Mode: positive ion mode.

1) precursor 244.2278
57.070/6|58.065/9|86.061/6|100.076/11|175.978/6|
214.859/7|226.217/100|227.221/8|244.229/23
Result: Fragment formulas: 226.217 C14H28NO+, 100.076 C5H10NO+. C14H30NO2+; most likely C14H29NO2 as [M+H]+. No structure assigned. Estimated probability 0.94. Eluted at 4.8 min. CE 30.

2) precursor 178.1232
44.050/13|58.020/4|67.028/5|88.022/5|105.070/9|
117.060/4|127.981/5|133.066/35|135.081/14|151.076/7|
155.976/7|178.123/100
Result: Composition C11H16NO+; not identified further. Estimated probability 0.99. Eluted at 4.7 min. CE 30.

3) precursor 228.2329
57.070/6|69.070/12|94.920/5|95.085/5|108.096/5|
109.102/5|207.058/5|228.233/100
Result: Main product ions: 69.070 C5H9+, 57.070 C4H9+. Composition C14H30NO+; not identified further. Estimated probability 1.00. Eluted at 4.3 min. CE 30.

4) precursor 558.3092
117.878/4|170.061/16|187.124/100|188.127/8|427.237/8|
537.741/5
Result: Fragments: 187.124 C12H15N2+, 170.061 C11H8NO+. C32H40N5O4+; most likely C32H39N5O4 as [M+H]+. No structure assigned. Estimated probability 0.97. Eluted at 4.5 min. CE 30.

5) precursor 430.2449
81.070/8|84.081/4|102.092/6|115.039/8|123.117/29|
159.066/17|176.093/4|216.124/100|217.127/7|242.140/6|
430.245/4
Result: Composition C21H36NO8+; not identified further. Estimated probability 0.99. Eluted at 4.1 min. CE 30.

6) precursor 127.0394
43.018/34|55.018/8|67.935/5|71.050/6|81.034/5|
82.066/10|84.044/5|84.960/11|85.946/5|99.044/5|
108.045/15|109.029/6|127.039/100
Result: Assigned ions: 71.050 C4H7O+, 55.018 C3H3O+, 43.018 C2H3O+. Composition C6H7O3+; not identified further. Estimated probability 0.95. Eluted at 4.2 min. CE 30.

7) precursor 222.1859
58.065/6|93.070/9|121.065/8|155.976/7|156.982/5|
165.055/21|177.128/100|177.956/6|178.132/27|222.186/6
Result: Fragment formulas: 177.128 C12H17O+, 121.065 C8H9O+, 93.070 C7H9+, 58.065 C3H8N+. Composition C14H24NO+; not identified further. Estimated probability 0.93. Eluted at 4.5 min. CE 30.

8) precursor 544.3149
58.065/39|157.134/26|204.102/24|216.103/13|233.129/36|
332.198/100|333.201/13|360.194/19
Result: Main product ions: 332.198 C18H26N3O3+, 233.129 C13H17N2O2+, 157.134 C8H17N2O+, 58.065 C3H8N+. C28H42N5O6+; most likely C28H41N5O6 as [M+H]+. No structure assigned. Estimated probability 0.95. Eluted at 4.4 min. CE 30.
Structure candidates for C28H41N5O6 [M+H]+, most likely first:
  CNC(C)C(=O)NC(C(=O)N1CCC2Oc3ccc(OC)c(c3)C=CNC(=O)C(C(C)C)NC(=O)C21)C(C)C: 21%
  something else: 79%

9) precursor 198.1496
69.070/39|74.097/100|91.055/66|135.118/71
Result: Fragment formulas: 135.118 C10H15+, 91.055 C7H7+, 74.097 C4H12N+, 69.070 C5H9+. Composition C11H20NO2+; not identified further. Estimated probability 0.98. Eluted at 4.5 min. CE 30.

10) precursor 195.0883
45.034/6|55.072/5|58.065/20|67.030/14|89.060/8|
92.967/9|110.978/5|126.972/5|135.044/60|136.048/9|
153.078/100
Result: Fragment formulas: 153.078 C6H9N4O+, 67.030 C3H3N2+, 58.065 C3H8N+. Composition C8H11N4O2+; not identified further. Estimated probability 0.93. Eluted at 4.0 min. CE 30.

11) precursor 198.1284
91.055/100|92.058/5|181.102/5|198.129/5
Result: Peaks explained: 181.102 C14H13+, 91.055 C7H7+. Composition C14H16N+; not identified further. Estimated probability 1.00. Eluted at 4.1 min. CE 30.

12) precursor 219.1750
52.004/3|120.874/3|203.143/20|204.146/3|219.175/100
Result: Composition C15H23O+; not identified further. Estimated probability 0.94. Eluted at 4.7 min. CE 30.

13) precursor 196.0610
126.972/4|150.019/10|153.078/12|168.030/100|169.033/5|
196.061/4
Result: Fragment formulas: 168.030 C7H6NO4+, 150.019 C7H4NO3+. C9H10NO4+; most likely C9H9NO4 as [M+H]+. No structure assigned. Estimated probability 0.90. Eluted at 4.7 min. CE 30.
Structure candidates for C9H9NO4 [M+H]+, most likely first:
  ethyl 3-nitrobenzoate, CCOC(=O)c1cccc([N+](=O)[O-])c1: 8%
  ethyl 4-nitrobenzoate, CCOC(=O)c1ccc([N+](=O)[O-])cc1: 5%
  something else: 87%

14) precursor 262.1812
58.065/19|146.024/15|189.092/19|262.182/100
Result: Main product ions: 189.092 C12H13O2+, 58.065 C3H8N+. Composition C16H24NO2+; not identified further. Estimated probability 0.95. Eluted at 4.3 min. CE 30.
Structure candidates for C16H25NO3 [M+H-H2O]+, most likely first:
  Axomadol, COc1cccc(C2(O)CC(O)CCC2CN(C)C)c1: 30%
  something else: 70%

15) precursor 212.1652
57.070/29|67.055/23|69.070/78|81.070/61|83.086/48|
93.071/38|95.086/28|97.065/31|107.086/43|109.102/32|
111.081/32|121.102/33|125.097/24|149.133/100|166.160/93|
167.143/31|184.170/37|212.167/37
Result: Composition C12H22NO2+; not identified further. Estimated probability 1.00. Eluted at 4.7 min. CE 30.

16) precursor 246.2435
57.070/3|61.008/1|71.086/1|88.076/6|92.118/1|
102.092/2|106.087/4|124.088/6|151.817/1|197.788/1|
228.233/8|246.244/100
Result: Main product ions: 228.233 C14H30NO+, 71.086 C5H11+, 57.070 C4H9+. Composition C14H32NO2+; not identified further. Class: Fatty Acyls. Estimated probability 1.00. Eluted at 4.7 min. CE 30.

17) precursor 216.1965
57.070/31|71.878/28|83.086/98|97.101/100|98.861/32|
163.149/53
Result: Assigned ions: 163.149 C12H19+, 97.101 C7H13+, 83.086 C6H11+. Composition C12H26NO2+; not identified further. Estimated probability 1.00. Eluted at 4.8 min. CE 30.

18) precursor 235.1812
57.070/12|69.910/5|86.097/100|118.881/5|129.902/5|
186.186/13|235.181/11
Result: Assigned ions: 86.097 C5H12N+, 57.070 C4H9+. C14H23N2O+; most likely C14H22N2O as [M+H]+. No structure assigned. Estimated probability 0.95. Eluted at 4.7 min. CE 30.

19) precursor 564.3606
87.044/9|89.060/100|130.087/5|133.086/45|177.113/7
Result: Composition C24H54NO13+; not identified further. Estimated probability 1.00. Eluted at 3.9 min. CE 30.

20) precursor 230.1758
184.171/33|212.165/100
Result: Fragments: 212.165 C12H22NO2+, 184.171 C11H22NO+. C12H24NO3+; most likely C12H23NO3 as [M+H]+. No structure assigned. Class: Fatty Acyls. Estimated probability 0.98. Eluted at 4.7 min. CE 30.
Structure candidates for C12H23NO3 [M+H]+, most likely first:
  10-(dimethylamino)-10-oxodecanoic acid, CN(C)C(=O)CCCCCCCCC(=O)O (in silico): 20%
  something else: 80%

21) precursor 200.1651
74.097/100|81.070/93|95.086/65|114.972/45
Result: Fragment formulas: 95.086 C7H11+, 81.070 C6H9+, 74.097 C4H12N+. Composition C11H22NO2+; not identified further. Estimated probability 0.99. Eluted at 4.8 min. CE 30.
Structure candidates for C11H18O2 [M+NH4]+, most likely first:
  Linalyl formate, C=CC(C)(CCC=C(C)C)OC=O: 16%
  something else: 84%

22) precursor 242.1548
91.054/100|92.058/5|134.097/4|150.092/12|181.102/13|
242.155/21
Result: Fragment formulas: 181.102 C14H13+, 150.092 C9H12NO+, 134.097 C9H12N+, 91.054 C7H7+. Composition C16H20NO+; not identified further. Estimated probability 1.00. Eluted at 4.1 min. CE 30.

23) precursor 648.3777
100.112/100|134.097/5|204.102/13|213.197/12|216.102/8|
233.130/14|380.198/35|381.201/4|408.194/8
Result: Assigned ions: 380.198 C22H26N3O3+, 233.130 C13H17N2O2+, 100.112 C6H14N+. C36H50N5O6+; most likely C36H49N5O6 as [M+H]+. No structure assigned. Estimated probability 0.98. Eluted at 4.9 min. CE 30.
Structure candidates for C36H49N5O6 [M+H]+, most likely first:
  CCC(C)C(NC(=O)C(CC(C)C)NC)C(=O)N1CCC2Oc3ccc(OC)c(c3)C=CNC(=O)C(Cc3ccccc3)NC(=O)C21 (in silico): 9%
  CCC(C)C(NC)C(=O)NC(C(=O)N1CCC2Oc3ccc(OC)c(c3)C=CNC(=O)C(Cc3ccccc3)NC(=O)C21)C(C)CC: 9%
  CCC(C)C(NC)C(=O)NC(CC(C)C)C(=O)N1CCC2Oc3ccc(OC)c(c3)C=CNC(=O)C(Cc3ccccc3)NC(=O)C21: 4%
  something else: 78%

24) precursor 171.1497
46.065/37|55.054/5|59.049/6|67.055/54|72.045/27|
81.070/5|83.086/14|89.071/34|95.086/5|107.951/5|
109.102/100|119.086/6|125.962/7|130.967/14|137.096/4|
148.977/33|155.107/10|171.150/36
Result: Fragments: 109.102 C8H13+, 67.055 C5H7+. C9H19N2O+; most likely C9H18N2O as [M+H]+. No structure assigned. Estimated probability 0.87. Eluted at 4.1 min. CE 30.

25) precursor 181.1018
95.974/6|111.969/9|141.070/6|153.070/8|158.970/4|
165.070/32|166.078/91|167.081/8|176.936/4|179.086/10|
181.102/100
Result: Peaks explained: 165.070 C13H9+, 153.070 C12H9+, 141.070 C11H9+. Composition C14H13+; not identified further. Estimated probability 1.00. Eluted at 4.1 min. CE 30.

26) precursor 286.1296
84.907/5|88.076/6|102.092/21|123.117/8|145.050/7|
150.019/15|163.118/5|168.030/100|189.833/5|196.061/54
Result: Assigned ions: 196.061 C9H10NO4+, 168.030 C7H6NO4+, 150.019 C7H4NO3+, 145.050 C6H9O4+, 123.117 C9H15+, 102.092 C5H12NO+. Composition C13H20NO6+; not identified further. Estimated probability 0.99. Eluted at 4.6 min. CE 30.

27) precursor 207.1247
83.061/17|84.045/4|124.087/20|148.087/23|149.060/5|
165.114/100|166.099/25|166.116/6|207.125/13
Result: C10H15N4O+; most likely C10H14N4O as [M+H]+. No structure assigned. Estimated probability 0.81. Eluted at 4.6 min. CE 30.

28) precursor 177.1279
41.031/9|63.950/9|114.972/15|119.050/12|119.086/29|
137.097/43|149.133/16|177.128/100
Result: Fragment formulas: 149.133 C11H17+, 137.097 C9H13O+, 119.086 C9H11+, 119.050 C8H7O+. Composition C12H17O+; not identified further. Estimated probability 0.99. Eluted at 4.5 min. CE 30.

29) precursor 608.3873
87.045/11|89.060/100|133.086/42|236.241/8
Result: Fragment formulas: 133.086 C6H13O3+, 89.060 C4H9O2+, 87.045 C4H7O2+. Best structure, with high confidence: HO-PEG13-OH, OCCOCCOCCOCCOCCOCCOCCOCCOCCOCCOCCOCCOCCO (C26H54O14, [M+NH4]+). Class: Organooxygen compounds. Estimated probability 0.96. Eluted at 4.0 min. CE 30.
Structure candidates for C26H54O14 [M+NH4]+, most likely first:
  HO-PEG13-OH, OCCOCCOCCOCCOCCOCCOCCOCCOCCOCCOCCOCCOCCO: 96%
  something else: 4%

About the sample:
Source: Acinetobacter johnsonii
MS platform: Thermo Orbitrap Exploris 120
Sample: treatment: psychrophilic isolate inoculated, 6.5 C for 10 days; strain: isolate F22; method: positive ion mode; group: psychrophile; material: sterilized milk culture; chromatography: Reversed phase; ACQUITY UPLC HSS T3 (150 x 2.1mm,1.8um)
Study: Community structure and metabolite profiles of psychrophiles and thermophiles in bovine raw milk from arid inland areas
